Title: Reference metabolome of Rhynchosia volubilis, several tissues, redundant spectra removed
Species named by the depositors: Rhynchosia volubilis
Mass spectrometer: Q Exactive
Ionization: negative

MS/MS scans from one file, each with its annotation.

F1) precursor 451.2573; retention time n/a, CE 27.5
1. 59.0138|999 <C2H3O2->
2. 391.2350|46 <C19H35O8->
3. 161.0458|40 <C6H9O5->
Assignment: Composition C21H39O10-; not identified further.

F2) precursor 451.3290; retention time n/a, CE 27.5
1. 451.3298|999 <C24H43N4O4- (precursor)>
2. 83.0504|237 <C5H7O->
3. 225.1611|115 <C12H21N2O2->
4. 81.0347|79 <C5H5O->
5. 433.3189|56 <C24H41N4O3->
6. 224.1771|44 <C12H22N3O->
7. 333.2299|35 <C18H29N4O2->
8. 59.0139|33 <C2H3O2->
9. 125.0722|29 <C6H9N2O->
10. 207.1506|29 <C12H19N2O->
11. 75.0088|23 <C2H3O3->
12. 242.1873|18 <C12H24N3O2->
13. 324.2659|16 <C18H34N3O2->
14. 61.9884|14
Assignment: Composition C24H43N4O4-; not identified further. Class: Lactams.

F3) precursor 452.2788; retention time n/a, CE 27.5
1. 255.2332|999 <C16H31O2->
2. 452.2788|239 <C21H43NO7P- (precursor)>
3. 78.9591|190 <O3P->
4. 196.0382|99 <C5H11NO5P->
5. 256.2366|84
6. 140.0122|47 <C2H7NO4P->
Assignment: [M-H]- of LPE 16:0, C21H44NO7P (rule-based lipid annotation). The spectrum gives chain length, not branching or attachment site.

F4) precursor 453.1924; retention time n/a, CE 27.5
1. 251.1292|999 <C14H19O4->
2. 453.1925|351 <C26H29O7- (precursor)>
3. 175.0768|221 <C11H11O2->
4. 186.0325|170 <C11H6O3-•>
5. 201.0561|136 <C12H9O3->
6. 275.1298|95 <C16H19O4->
7. 177.0560|85 <C10H9O3->
8. 61.9883|76
9. 252.1320|71
10. 119.0506|70 <C8H7O->
11. 321.1500|65 <C21H21O3->
12. 159.0457|57 <C10H7O2->
13. 233.1189|55 <C14H17O3->
14. 217.0874|41 <C13H13O3->
Assignment: Likely formula C26H30O7 ([M-H]-, ion C26H29O7-).

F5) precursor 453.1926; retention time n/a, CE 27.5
1. 453.1923|999 <C26H29O7- (precursor)>
2. 186.0323|107 <C11H6O3-•>
3. 119.0505|104 <C8H7O->
4. 201.0561|90 <C12H9O3->
5. 282.0540|33 <C16H10O5-•>
6. 163.0037|32
7. 351.1254|30 <C21H19O5->
8. 438.1689|30 <C25H26O7-•>
9. 59.0137|24 <C2H3O2->
10. 165.0928|20 <C10H13O2->
11. 185.0246|17
12. 175.0764|15 <C11H11O2->
13. 251.1298|14 <C14H19O4->
14. 269.0456|13 <C15H9O5->
Assignment: Likely formula C26H30O7 ([M-H]-, ion C26H29O7-).

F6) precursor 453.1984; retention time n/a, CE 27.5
1. 59.0139|999 <C2H3O2->
2. 163.0614|514 <C6H11O5->
3. 101.0245|440 <C4H5O3->
4. 89.0246|374 <C3H5O3->
5. 71.0139|320 <C3H3O2->
6. 393.1763|296 <C17H29O10->
7. 85.0296|237 <C4H5O2->
8. 205.0714|182 <C8H13O6->
9. 73.0295|164 <C3H5O2->
10. 119.0349|147 <C4H7O4->
11. 103.0402|138 <C4H7O3->
12. 61.9885|106
13. 209.0300|98 <C6H9O8->
14. 113.0246|93 <C5H5O3->
Assignment: Composition C19H33O12-; not identified further.

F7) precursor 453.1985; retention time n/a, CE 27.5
1. 59.0139|999 <C2H3O2->
2. 393.1775|536 <C17H29O10->
3. 71.0139|253 <C3H3O2->
4. 61.9884|243
5. 101.0246|213 <C4H5O3->
6. 85.0296|189 <C4H5O2->
7. 261.1339|155 <C12H21O6->
8. 60.0172|120
9. 73.0296|111 <C3H5O2->
10. 61.0182|103
11. 113.0245|100 <C5H5O3->
12. 89.0244|89 <C3H5O3->
13. 161.0459|86 <C6H9O5->
14. 75.0086|56 <C2H3O3->
Assignment: Composition C19H33O12-; not identified further.

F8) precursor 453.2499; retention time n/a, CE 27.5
1. 453.2499|999 <C24H37O8- (precursor)>
2. 59.0138|915 <C2H3O2->
3. 89.0245|805 <C3H5O3->
4. 71.0139|653 <C3H3O2->
5. 101.0245|402 <C4H5O3->
6. 119.0351|360 <C4H7O4->
7. 113.0246|259 <C5H5O3->
8. 152.0845|200 <C9H12O2-•>
9. 85.0296|167 <C4H5O2->
10. 179.0562|129 <C6H11O6->
11. 203.1082|105 <C13H15O2->
12. 273.1866|94 <C18H25O2->
13. 151.0766|78 <C9H11O2->
14. 161.0461|77 <C6H9O5->
Assignment: Likely formula C24H38O8 ([M-H]-, ion C24H37O8-).
Chance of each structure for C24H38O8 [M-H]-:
CC(C=CC1(O)C(C)=CC(=O)CC1(C)C)=CCCC(C)OC1OC(CO)C(O)C(O)C1O 22%
other 78%

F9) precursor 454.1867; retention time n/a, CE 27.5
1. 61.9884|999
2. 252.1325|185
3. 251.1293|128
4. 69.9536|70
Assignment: Unknown.

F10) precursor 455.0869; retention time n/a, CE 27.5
1. 96.9603|999 <HO4S->
2. 78.9592|54
Assignment: Likely formula C16H24O13S ([M-H]-, ion C16H23O13S-). Class: Prenol lipids.

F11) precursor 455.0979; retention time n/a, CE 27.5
1. 96.9697|999 <H2O4P- dihydrogen phosphate>
2. 78.9591|829 <O3P- metaphosphate>
3. 455.0975|239 <C17H20N4O9P- (precursor)>
4. 199.0015|122 <C4H8O7P->
5. 213.0171|101 <C5H10O7P->
6. 255.0890|60 <C13H11N4O2->
7. 212.0831|49 <C12H10N3O->
8. 241.0735|45 <C12H9N4O2->
Assignment: [M-H]-, C17H21N4O9P, Cc1cc2nc3c(=O)[nH]c(=O)nc-3n(CC(O)C(O)C(O)COP(=O)(O)O)c2cc1C, flavin mononucleotide [level 2]. Compound class: Flavin nucleotides.

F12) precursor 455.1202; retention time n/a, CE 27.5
1. 85.0296|999 <C4H5O2->
2. 191.0200|541 <C6H7O7->
3. 293.0882|359 <C11H17O9->
4. 57.0346|141 <C3H5O->
5. 59.0139|131 <C2H3O2->
6. 135.0454|124 <C8H7O2->
7. 129.0198|103 <C5H5O4->
8. 147.0301|102 <C5H7O5->
9. 61.9884|99
10. 101.0610|79 <C5H9O2->
11. 231.0878|68 <C10H15O6->
12. 71.0139|56 <C3H3O2->
13. 78.9592|46
14. 179.0350|44 <C9H7O4->
Assignment: Likely formula C20H24O12 ([M-H]-, ion C20H23O12-).

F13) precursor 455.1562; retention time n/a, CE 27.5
1. 121.0297|999 <C7H5O2->
2. 455.1572|803 <C21H27O11- (precursor)>
3. 101.0609|758 <C5H9O2->
4. 113.0246|430 <C5H5O3->
5. 59.0139|319 <C2H3O2->
6. 85.0296|304 <C4H5O2->
7. 71.0139|276 <C3H3O2->
8. 75.0088|276 <C2H3O3->
9. 99.0090|174 <C4H3O3->
10. 87.0089|121 <C3H3O3->
11. 119.0504|121 <C8H7O->
12. 333.1189|120 <C14H21O9->
13. 95.0140|90 <C5H3O2->
14. 175.0251|74 <C6H7O6->
Assignment: Likely formula C21H28O11 ([M-H]-, ion C21H27O11-). Class: Organooxygen compounds.

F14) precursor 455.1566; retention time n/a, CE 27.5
1. 59.0139|999 <C2H3O2->
2. 455.1562|861 <C21H27O11- (precursor)>
3. 179.1080|679 <C11H15O2->
4. 113.0246|662 <C5H5O3->
5. 71.0139|661 <C3H3O2->
6. 85.0296|560 <C4H5O2->
7. 119.0505|437 <C8H7O->
8. 159.0815|383 <C11H11O->
9. 75.0089|379 <C2H3O3->
10. 161.0972|348 <C11H13O->
11. 249.0615|334 <C9H13O8->
12. 99.0089|257 <C4H3O3->
13. 257.0822|237 <C15H13O4->
14. 87.0087|210 <C3H3O3->
Assignment: Tentative composition C21H27O11-.

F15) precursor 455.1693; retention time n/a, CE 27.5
1. 455.1690|999 <C18H32O11P- (precursor)>
2. 183.1391|936 <C11H19O2->
3. 152.9960|515 <C3H6O5P->
4. 78.9591|485 <O3P->
5. 227.1292|372 <C12H19O4->
6. 165.1286|227 <C11H17O->
7. 59.0139|68 <C2H3O2->
8. 171.0064|68 <C3H8O6P->
9. 184.1429|51
10. 227.0326|47 <C6H12O7P->
11. 96.9696|42 <H2O4P->
Assignment: Composition C18H32O11P-; not identified further. Class: Glycerophospholipids.

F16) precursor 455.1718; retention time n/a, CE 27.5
1. 370.1060|999 <C20H18O7-•>
2. 455.1711|448 <C25H27O8- (precursor)>
3. 119.0504|334 <C8H7O->
4. 193.0143|133 <C9H5O5->
5. 233.0457|132 <C12H9O5->
6. 59.0139|112 <C2H3O2->
7. 251.0556|109 <C12H11O6->
8. 371.1092|108
9. 250.0483|96
10. 163.0038|92
11. 205.0507|90 <C11H9O4->
12. 353.1033|71 <C20H17O6->
13. 165.0194|70 <C8H5O4->
14. 264.0641|60
Assignment: Likely formula C25H28O8 ([M-H]-, ion C25H27O8-).

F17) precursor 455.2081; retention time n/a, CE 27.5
1. 386.1373|999 <C21H22O7-•>
2. 455.2070|383 <C26H31O7- (precursor)>
3. 151.0038|286
4. 252.0642|228 <C12H12O6-•>
5. 123.0090|141
6. 193.0144|124 <C9H5O5->
7. 327.0878|105 <C18H15O6->
8. 165.0194|102 <C8H5O4->
9. 387.1405|92
10. 285.0772|88 <C16H13O5->
11. 178.9989|79
12. 299.0925|75 <C17H15O5->
13. 119.0504|73 <C8H7O->
14. 194.0221|71
Assignment: Likely formula C26H32O7 ([M-H]-, ion C26H31O7-).

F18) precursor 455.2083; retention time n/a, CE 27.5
1. 455.2079|999 <C26H31O7- (precursor)>
2. 341.1396|200 <C20H21O5->
3. 119.0505|192 <C8H7O->
4. 345.1351|97 <C19H21O6->
5. 437.1970|84 <C26H29O6->
6. 323.1292|78 <C20H19O4->
7. 110.0013|46
8. 159.0450|44 <C10H7O2->
9. 203.0722|38 <C12H11O3->
10. 368.1268|35 <C21H20O6-•>
11. 137.9959|33
12. 330.1106|32 <C18H18O6-•>
13. 188.0478|31 <C11H8O3-•>
14. 191.0717|30 <C11H11O3->
Assignment: Likely formula C26H32O7 ([M-H]-, ion C26H31O7-).

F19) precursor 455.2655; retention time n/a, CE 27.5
1. 455.2652|999 <C24H39O8- (precursor)>
2. 59.0139|331 <C2H3O2->
3. 293.2125|239 <C18H29O3->
4. 71.0139|228 <C3H3O2->
5. 89.0246|165 <C3H5O3->
6. 119.0503|142 <C8H7O->
7. 101.0245|110 <C4H5O3->
8. 275.2018|67 <C18H27O2->
9. 113.0246|63 <C5H5O3->
10. 119.0353|61 <C4H7O4->
11. 85.0297|55 <C4H5O2->
12. 72.9931|22 <C2HO3->
13. 57.0343|20 <C3H5O->
14. 294.2149|18
Assignment: Likely formula C24H40O8 ([M-H]-, ion C24H39O8-).

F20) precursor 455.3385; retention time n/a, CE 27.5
1. 341.3064|999 <C21H41O3->
2. 131.0353|295 <C5H7O4->
3. 87.0453|226 <C4H7O2->
4. 281.2851|177 <C19H37O->
5. 71.0503|148 <C4H7O->
6. 342.3095|121
7. 323.2964|102 <C21H39O2->
Assignment: Tentative composition C26H47O6-.

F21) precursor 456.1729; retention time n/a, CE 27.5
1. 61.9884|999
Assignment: Precursor ion composition C17H30NO13-; no structure assigned.

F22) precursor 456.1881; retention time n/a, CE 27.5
1. 102.0562|999 <C4H8NO2->
2. 456.1884|611 <C21H30NO10- (precursor)>
3. 294.1351|391 <C15H20NO5->
4. 144.0668|287 <C6H10NO3->
5. 149.0609|155 <C9H9O2->
6. 58.0298|149 <C2H4NO->
7. 73.0295|74 <C3H5O2->
8. 85.0296|61 <C4H5O2->
9. 119.0504|53 <C8H7O->
10. 208.0979|43 <C11H14NO3->
Assignment: Formula only (level 4): C21H31NO10, [M-H]-.

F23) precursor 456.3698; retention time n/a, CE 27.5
1. 102.0562|999 <C4H8NO2->
2. 456.3697|384 <C26H50NO5- (precursor)>
3. 144.0668|296 <C6H10NO3->
4. 58.0298|163 <C2H4NO->
5. 73.0296|67 <C3H5O2->
Assignment: Tentative composition C26H50NO5-.

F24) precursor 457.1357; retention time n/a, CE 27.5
1. 209.0820|999 <C11H13O4->
2. 165.0922|252 <C10H13O2->
3. 59.0139|75 <C2H3O2->
4. 210.0854|60
5. 125.0245|55 <C6H5O3->
6. 125.0610|48 <C7H9O2->
7. 81.0347|44 <C5H5O->
Assignment: Likely formula C20H26O12 ([M-H]-, ion C20H25O12-). Class: Organooxygen compounds.

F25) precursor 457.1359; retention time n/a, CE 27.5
1. 209.0821|999 <C11H13O4->
2. 59.0139|487 <C2H3O2->
3. 165.0923|375 <C10H13O2->
4. 218.0460|322
5. 233.0821|244 <C13H13O4->
6. 119.0504|237 <C8H7O->
7. 186.0199|202
8. 439.1872|170
9. 413.1455|142 <C19H25O10->
10. 207.1026|109 <C12H15O3->
11. 251.0932|105 <C13H15O5->
12. 125.0613|81 <C7H9O2->
13. 85.0296|76 <C4H5O2->
14. 71.0139|74 <C3H3O2->
Assignment: Likely formula C20H26O12 ([M-H]-, ion C20H25O12-). Class: Organooxygen compounds.

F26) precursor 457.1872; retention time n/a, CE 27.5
1. 457.1872|999 <C25H29O8- (precursor)>
2. 119.0504|605 <C8H7O->
3. 221.0822|216 <C12H13O4->
4. 309.1136|118 <C19H17O4->
5. 327.1242|99 <C19H19O5->
6. 369.1342|94 <C21H21O6->
7. 187.0403|93 <C11H7O3->
8. 351.1242|85 <C21H19O5->
9. 143.0504|79 <C10H7O->
10. 439.1752|70
11. 145.0302|61 <C9H5O2->
12. 161.0612|53 <C10H9O2->
13. 231.0665|53 <C13H11O4->
14. 189.0556|49 <C11H9O3->
Assignment: Likely formula C25H30O8 ([M-H]-, ion C25H29O8-).

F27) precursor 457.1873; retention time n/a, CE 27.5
1. 119.0504|999 <C8H7O->
2. 457.1870|470 <C25H29O8- (precursor)>
3. 269.1394|210 <C14H21O5->
4. 311.1507|155 <C16H23O6->
5. 143.0502|66 <C10H7O->
6. 221.0820|58 <C12H13O4->
7. 337.1306|57 <C17H21O7->
8. 227.0556|56 <C10H11O6->
9. 327.1246|56 <C19H19O5->
10. 439.1754|44
11. 83.0139|43 <C4H3O2->
12. 205.0873|40 <C12H13O3->
Assignment: Likely formula C25H30O8 ([M-H]-, ion C25H29O8-).

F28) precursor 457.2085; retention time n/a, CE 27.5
1. 59.0139|999 <C2H3O2->
2. 71.0139|246 <C3H3O2->
3. 89.0247|217 <C3H5O3->
4. 413.2409|205
5. 130.0876|125
6. 101.0245|110 <C4H5O3->
7. 295.0615|102
8. 267.0656|100
9. 85.0297|95 <C4H5O2->
10. 148.0532|83
11. 73.0297|78 <C3H5O2->
12. 125.0247|70 <C6H5O3->
13. 115.0515|69
14. 113.0247|63 <C5H5O3->
Assignment: Composition C22H33O10-; not identified further.
Chance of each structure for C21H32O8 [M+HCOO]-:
CC(=O)OCC1OC(OC(C)C=CC2C(C)=CC(=O)CC2(C)C)C(O)C(O)C1O 43%
CC(=O)OC1C(OC(C)C=CC2C(C)=CC(=O)CC2(C)C)OC(CO)C(O)C1O (in silico) 3%
other 54%

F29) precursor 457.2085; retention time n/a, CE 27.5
1. 59.0139|999 <C2H3O2->
2. 71.0139|246 <C3H3O2->
3. 89.0247|217 <C3H5O3->
4. 413.2409|205
5. 130.0876|125
6. 101.0245|110 <C4H5O3->
7. 295.0615|102
8. 267.0656|100
9. 85.0297|95 <C4H5O2->
10. 148.0532|83
11. 73.0297|78 <C3H5O2->
12. 125.0247|70 <C6H5O3->
13. 115.0515|69
14. 113.0247|63 <C5H5O3->
Assignment: Composition C22H33O10-; not identified further.
Chance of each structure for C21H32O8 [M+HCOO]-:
CC(=O)OCC1OC(OC(C)C=CC2C(C)=CC(=O)CC2(C)C)C(O)C(O)C1O 43%
CC(=O)OC1C(OC(C)C=CC2C(C)=CC(=O)CC2(C)C)OC(CO)C(O)C1O (in silico) 3%
other 54%

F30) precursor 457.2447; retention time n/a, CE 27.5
1. 59.0139|999 <C2H3O2->
2. 119.0504|50 <C8H7O->
Assignment: Tentative composition C23H37O9-.

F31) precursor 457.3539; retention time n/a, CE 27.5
1. 383.3170|999 <C23H43O4->
2. 321.3165|990 <C22H41O->
3. 457.3539|603 <C26H49O6- (precursor)>
4. 365.3063|448 <C23H41O3->
5. 322.3195|127
6. 384.3211|107
7. 366.3089|51
Assignment: Composition C26H49O6-; not identified further.

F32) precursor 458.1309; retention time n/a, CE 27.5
1. 85.0296|999 <C4H5O2->
2. 395.1353|599
3. 275.0927|546 <C15H15O5->
4. 61.9884|382
5. 247.0977|333 <C14H15O4->
6. 59.0139|319 <C2H3O2->
7. 191.0201|292 <C6H7O7->
8. 129.0195|157 <C5H5O4->
9. 121.0297|149 <C7H5O2->
10. 57.0344|144 <C3H5O->
11. 119.0503|141 <C8H7O->
12. 71.0140|127 <C3H3O2->
13. 313.0561|127 <C13H13O9->
14. 147.0301|114 <C5H7O5->
Assignment: Tentative composition C19H24NO12-.

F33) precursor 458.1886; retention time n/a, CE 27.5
1. 61.9884|999
2. 59.0139|129 <C2H3O2->
3. 237.0773|66 <C12H13O5->
Assignment: Formula only (level 4): ion C17H32NO13-; adduct uncertain.
